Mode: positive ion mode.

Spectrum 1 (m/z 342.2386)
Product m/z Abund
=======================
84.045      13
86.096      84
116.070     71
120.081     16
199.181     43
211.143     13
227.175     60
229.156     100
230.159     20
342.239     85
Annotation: Likely formula C17H31N3O4 ([M+H]+, ion C17H32N3O4+). (p = 0.96). Elutes at 2.6 min.

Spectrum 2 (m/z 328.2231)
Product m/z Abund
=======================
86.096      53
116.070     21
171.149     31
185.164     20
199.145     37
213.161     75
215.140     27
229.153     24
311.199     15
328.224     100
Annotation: Likely formula C16H29N3O4 ([M+H]+, ion C16H30N3O4+). (p = 0.95). Elutes at 2.5 min.

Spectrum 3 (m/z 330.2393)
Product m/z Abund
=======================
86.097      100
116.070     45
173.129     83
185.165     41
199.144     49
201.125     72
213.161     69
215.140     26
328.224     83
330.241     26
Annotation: Likely formula C16H31N3O4 ([M+H]+, ion C16H32N3O4+). (p = 0.91). Elutes at 2.6 min.

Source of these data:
Species: Mus musculus
Instrument: maXis
Preparation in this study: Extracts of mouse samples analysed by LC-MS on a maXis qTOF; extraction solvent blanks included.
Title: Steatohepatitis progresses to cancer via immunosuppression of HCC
